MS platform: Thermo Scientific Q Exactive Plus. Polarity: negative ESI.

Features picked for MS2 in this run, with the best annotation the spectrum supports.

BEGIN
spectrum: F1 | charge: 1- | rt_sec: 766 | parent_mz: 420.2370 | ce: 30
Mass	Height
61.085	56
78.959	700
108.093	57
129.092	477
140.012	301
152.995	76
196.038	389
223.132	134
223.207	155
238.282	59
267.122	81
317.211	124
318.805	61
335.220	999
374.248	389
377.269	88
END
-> No annotation.

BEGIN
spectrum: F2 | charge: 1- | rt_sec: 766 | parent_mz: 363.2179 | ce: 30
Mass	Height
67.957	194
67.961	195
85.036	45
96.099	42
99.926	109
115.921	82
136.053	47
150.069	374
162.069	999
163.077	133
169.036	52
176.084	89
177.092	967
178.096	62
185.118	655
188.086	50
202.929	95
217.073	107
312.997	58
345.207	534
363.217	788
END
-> The ion is C21H31O5-. (p = 1.00).
Fragment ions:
m/z 150.069 C9H10O2-•
m/z 162.069 C10H10O2-•
m/z 163.077 C10H11O2-
m/z 177.092 C11H13O2-
m/z 185.118 C10H17O3-
m/z 345.207 C21H29O4- (H2O lost)
m/z 363.217 precursor

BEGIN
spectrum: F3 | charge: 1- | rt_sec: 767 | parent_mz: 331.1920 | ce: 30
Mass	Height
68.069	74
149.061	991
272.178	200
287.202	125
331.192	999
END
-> C20H27O4-; most likely C20H28O4 as [M-H]-. No structure assigned. (p = 0.99).
Fragment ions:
m/z 149.061 C9H9O2-
m/z 272.178 C18H24O2-•
m/z 287.202 C19H27O2- (CO2 lost)
m/z 331.192 precursor
Candidates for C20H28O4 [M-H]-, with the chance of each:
7'-carboxy-gamma-tocotrienol, CC(=CCCC1(C)CCc2cc(O)c(C)c(C)c2O1)CCC(=O)O, p=0.39
CCOC(=O)C(C)=CCCC1(C)CCc2cc(O)c(C)c(C)c2O1, p=0.20
CC(C)=CCc1c(O)c(C)c(C)c2c1CCC(C)(CCC(=O)O)O2, p=0.04
other, p=0.37

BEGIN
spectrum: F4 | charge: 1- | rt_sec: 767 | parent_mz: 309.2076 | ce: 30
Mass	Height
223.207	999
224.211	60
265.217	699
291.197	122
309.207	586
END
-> The ion is C18H29O4-. (p = 0.98).
Fragment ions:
m/z 223.207 C15H27O- (C3H2O3 lost)
m/z 265.217 C17H29O2- (CO2 lost)
m/z 291.197 C18H27O3- (H2O lost)
m/z 309.207 precursor

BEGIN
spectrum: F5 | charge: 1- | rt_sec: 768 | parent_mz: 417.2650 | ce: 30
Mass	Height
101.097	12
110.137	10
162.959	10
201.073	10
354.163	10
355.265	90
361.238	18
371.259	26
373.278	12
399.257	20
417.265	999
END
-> The ion is C25H37O5-. (p = 1.00).
Fragment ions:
m/z 101.097 C6H13O-
m/z 355.265 C24H35O2- (CH2O3 lost)
m/z 361.238 C22H33O4- (C3H4O lost)
m/z 371.259 C24H35O3- (CH2O2 lost)
m/z 417.265 precursor

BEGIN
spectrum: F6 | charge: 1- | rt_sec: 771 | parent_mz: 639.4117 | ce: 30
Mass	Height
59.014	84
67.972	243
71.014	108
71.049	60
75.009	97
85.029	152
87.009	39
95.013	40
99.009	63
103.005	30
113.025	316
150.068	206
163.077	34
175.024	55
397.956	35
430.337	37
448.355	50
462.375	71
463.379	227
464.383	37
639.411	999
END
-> C35H59O10-; most likely C35H60O10 as [M-H]-. No structure assigned. (p = 0.94).
Fragment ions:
m/z 59.014 C2H3O2-
m/z 71.014 C3H3O2-
m/z 75.009 C2H3O3-
m/z 85.029 C4H5O2-
m/z 87.009 C3H3O3-
m/z 95.013 C5H3O2-
m/z 99.009 C4H3O3-
m/z 103.005 C3H3O4-
m/z 113.025 C5H5O3-
m/z 150.068 C9H10O2-•
m/z 163.077 C10H11O2-
m/z 175.024 C6H7O6-
m/z 448.355 C28H48O4-•
m/z 463.379 C29H51O4-
m/z 639.411 precursor

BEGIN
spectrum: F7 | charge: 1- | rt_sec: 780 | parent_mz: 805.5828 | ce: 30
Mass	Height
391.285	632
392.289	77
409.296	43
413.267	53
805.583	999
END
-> Unknown.

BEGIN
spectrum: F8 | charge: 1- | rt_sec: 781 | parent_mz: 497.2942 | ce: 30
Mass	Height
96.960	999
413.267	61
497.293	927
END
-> C27H45O6S-; most likely C27H46O6S as [M-H]-. No structure assigned. Likely class: Steroids and steroid derivatives. (p = 0.98).
Fragment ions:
m/z 96.960 HO4S-
m/z 497.293 precursor
Candidates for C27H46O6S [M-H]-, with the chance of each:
C=C(C)CCCC(COS(=O)(=O)O)C1CCC2C3CCC4C(O)C(O)CCC4(C)C3CCC12C, p=0.12
CC(C)CCCC(CO)C1CCC2C3CC=C4C(O)C(OS(=O)(=O)O)CCC4(C)C3CCC12C, p=0.05
other, p=0.83

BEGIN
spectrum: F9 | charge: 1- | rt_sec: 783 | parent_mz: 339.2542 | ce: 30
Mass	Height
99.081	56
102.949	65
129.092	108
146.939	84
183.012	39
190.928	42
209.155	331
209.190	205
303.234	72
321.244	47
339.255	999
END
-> The ion is C20H35O4-. (p = 0.99).
Fragment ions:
m/z 99.081 C6H11O-
m/z 129.092 C7H13O2-
m/z 209.155 C13H21O2-
m/z 321.244 C20H33O3- (H2O lost)
m/z 339.255 precursor

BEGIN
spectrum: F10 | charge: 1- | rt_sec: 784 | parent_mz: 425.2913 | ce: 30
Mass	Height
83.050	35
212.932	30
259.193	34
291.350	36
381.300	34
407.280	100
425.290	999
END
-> The ion is C24H41O6-. (p = 0.93).
Fragment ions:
m/z 83.050 C5H7O-
m/z 381.300 C23H41O4- (CO2 lost)
m/z 407.280 C24H39O5- (H2O lost)
m/z 425.290 precursor
Candidates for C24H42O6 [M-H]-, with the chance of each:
CC1C(=O)OC(CCCCCCCCCCCCCCCCCC(=O)O)C1C(=O)O, p=0.12
Rickiol C, CC(O)CC(O)CC1CCCCCCCCCCCCC2OC2C(O)C=CC(=O)O1, p=0.04
other, p=0.84

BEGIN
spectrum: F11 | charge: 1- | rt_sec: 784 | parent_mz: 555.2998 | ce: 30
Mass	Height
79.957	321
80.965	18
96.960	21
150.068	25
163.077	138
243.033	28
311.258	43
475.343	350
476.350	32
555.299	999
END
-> C29H47O8S-; most likely C29H48O8S as [M-H]-. No structure assigned. (p = 1.00).
Fragment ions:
m/z 80.965 HO3S-
m/z 96.960 HO4S-
m/z 163.077 C10H11O2-
m/z 243.033 C10H11O5S-
m/z 311.258 C19H35O3-
m/z 475.343 C29H47O5- (SO3 lost)
m/z 555.299 precursor

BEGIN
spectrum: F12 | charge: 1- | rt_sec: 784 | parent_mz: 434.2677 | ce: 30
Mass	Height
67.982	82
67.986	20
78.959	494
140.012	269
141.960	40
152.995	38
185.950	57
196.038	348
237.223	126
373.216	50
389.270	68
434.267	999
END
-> The ion is C21H41NO6P-. (p = 1.00).
Fragment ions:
m/z 78.959 O3P-
m/z 140.012 C2H7NO4P-
m/z 152.995 C3H6O5P-
m/z 196.038 C5H11NO5P-
m/z 237.223 C16H29O-
m/z 373.216 C19H34O5P- (C2H7NO lost)
m/z 434.267 precursor

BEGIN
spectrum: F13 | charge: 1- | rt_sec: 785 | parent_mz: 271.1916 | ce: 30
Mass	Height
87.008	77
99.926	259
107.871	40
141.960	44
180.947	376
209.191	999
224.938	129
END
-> The ion is C15H27O4-. (p = 0.94).
Fragment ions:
m/z 87.008 C3H3O3-
m/z 209.191 C14H25O- (CH2O3 lost)
Candidates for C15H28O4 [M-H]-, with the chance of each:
Pentadecanedioic acid, O=C(O)CCCCCCCCCCCCCC(=O)O, p=0.20
other, p=0.80

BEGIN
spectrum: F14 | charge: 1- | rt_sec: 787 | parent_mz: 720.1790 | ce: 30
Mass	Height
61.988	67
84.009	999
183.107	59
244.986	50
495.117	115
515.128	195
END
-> No annotation.

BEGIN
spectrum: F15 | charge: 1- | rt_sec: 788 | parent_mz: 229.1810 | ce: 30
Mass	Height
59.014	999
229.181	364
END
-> C13H25O3-; most likely C13H26O3 as [M-H]-. No structure assigned. (p = 0.99).
Fragment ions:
m/z 59.014 C2H3O2-
m/z 229.181 precursor
Candidates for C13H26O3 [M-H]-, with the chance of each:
3-Hydroxytridecanoic acid, CCCCCCCCCCC(O)CC(=O)O, p=0.13
other, p=0.87

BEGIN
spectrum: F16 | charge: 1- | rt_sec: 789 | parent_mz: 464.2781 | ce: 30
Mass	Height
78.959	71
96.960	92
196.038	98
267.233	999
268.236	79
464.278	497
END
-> Lipid: LPE 17:1 (C22H44NO7P, [M-H]-).
Fragment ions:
m/z 78.959 O3P-
m/z 196.038 C5H11NO5P-
m/z 267.233 C17H31O2-
m/z 464.278 precursor

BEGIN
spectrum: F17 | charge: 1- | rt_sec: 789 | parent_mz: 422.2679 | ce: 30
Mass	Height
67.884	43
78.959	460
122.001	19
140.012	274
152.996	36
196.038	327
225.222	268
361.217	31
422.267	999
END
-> The ion is C20H41NO6P-. (p = 1.00).
Fragment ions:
m/z 78.959 O3P-
m/z 122.001 C2H5NO3P-
m/z 140.012 C2H7NO4P-
m/z 152.996 C3H6O5P-
m/z 196.038 C5H11NO5P-
m/z 225.222 C15H29O-
m/z 422.267 precursor

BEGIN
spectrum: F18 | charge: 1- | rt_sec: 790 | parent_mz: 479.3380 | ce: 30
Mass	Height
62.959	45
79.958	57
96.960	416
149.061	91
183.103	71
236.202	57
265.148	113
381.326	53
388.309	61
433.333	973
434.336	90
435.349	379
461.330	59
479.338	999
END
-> The ion is C28H47O6-. (p = 0.90).
Fragment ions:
m/z 149.061 C9H9O2-
m/z 183.103 C10H15O3-
m/z 433.333 C27H45O4- (CH2O2 lost)
m/z 479.338 precursor

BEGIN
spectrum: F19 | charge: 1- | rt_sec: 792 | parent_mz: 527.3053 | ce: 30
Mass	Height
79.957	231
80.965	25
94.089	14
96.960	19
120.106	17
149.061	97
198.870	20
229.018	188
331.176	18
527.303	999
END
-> Formula only (level 4): C28H48O7S, [M-H]-.
Fragment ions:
m/z 80.965 HO3S-
m/z 96.960 HO4S-
m/z 149.061 C9H9O2-
m/z 229.018 C9H9O5S-
m/z 331.176 C16H27O7-
m/z 527.303 precursor

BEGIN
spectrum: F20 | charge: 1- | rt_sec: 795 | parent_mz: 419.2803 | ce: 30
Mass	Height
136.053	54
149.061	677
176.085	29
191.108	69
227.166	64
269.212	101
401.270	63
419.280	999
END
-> C25H39O5-; most likely C25H40O5 as [M-H]-. No structure assigned. (p = 0.99).
Fragment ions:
m/z 149.061 C9H9O2-
m/z 191.108 C12H15O2-
m/z 269.212 C16H29O3-
m/z 401.270 C25H37O4- (H2O lost)
m/z 419.280 precursor

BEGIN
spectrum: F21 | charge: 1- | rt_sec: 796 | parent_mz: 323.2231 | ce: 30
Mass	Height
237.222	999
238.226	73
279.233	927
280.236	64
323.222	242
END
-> C19H31O4-; most likely C19H32O4 as [M-H]-. No structure assigned. (p = 0.98).
Fragment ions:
m/z 237.222 C16H29O- (C3H2O3 lost)
m/z 279.233 C18H31O2- (CO2 lost)
m/z 323.222 precursor
Candidates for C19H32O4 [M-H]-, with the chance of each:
Protolichesterinic acid, C=C1C(=O)OC(CCCCCCCCCCCCC)C1C(=O)O, p=0.16
4-hydroxy-6-(14-hydroxytetradecyl)-pyran-2-one, O=c1cc(O)cc(CCCCCCCCCCCCCCO)o1, p=0.08
other, p=0.76

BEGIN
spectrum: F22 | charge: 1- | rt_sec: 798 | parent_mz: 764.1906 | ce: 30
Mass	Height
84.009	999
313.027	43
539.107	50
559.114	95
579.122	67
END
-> No confident match or formula.

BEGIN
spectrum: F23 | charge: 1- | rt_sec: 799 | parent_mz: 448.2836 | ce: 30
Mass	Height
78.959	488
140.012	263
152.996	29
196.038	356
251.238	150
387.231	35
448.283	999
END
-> The ion is C22H43NO6P-. (p = 1.00).
Fragment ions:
m/z 78.959 O3P-
m/z 140.012 C2H7NO4P-
m/z 152.996 C3H6O5P-
m/z 196.038 C5H11NO5P-
m/z 251.238 C17H31O-
m/z 387.231 C20H36O5P- (C2H7NO lost)
m/z 448.283 precursor

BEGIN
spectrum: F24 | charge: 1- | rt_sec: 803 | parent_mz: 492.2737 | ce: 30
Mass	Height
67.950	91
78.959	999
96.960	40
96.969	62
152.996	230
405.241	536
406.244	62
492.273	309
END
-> Ion C23H43NO8P-; neutral C23H44NO8P, RDBE 3; structure open.
Fragment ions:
m/z 78.959 O3P-
m/z 96.969 H2O4P-
m/z 152.996 C3H6O5P-
m/z 405.241 C20H38O6P- (C3H5NO2 lost)
m/z 492.273 precursor

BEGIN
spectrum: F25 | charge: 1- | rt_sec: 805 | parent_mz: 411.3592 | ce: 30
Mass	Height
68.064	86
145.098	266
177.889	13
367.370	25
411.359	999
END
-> C24H47N2O3-; most likely C24H48N2O3 as [M-H]-. No structure assigned. (p = 0.98).
Fragment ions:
m/z 145.098 C6H13N2O2-
m/z 367.370 C23H47N2O- (CO2 lost)
m/z 411.359 precursor
Candidates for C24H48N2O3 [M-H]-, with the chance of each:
2-amino-6-(octadecanoylamino)hexanoic acid, CCCCCCCCCCCCCCCCCC(=O)NCCCCC(N)C(=O)O, p=0.22
Lys-C18:0, CCCCCCCCCCCCCCCCCC(=O)NC(CCCCN)C(=O)O, p=0.20
other, p=0.58
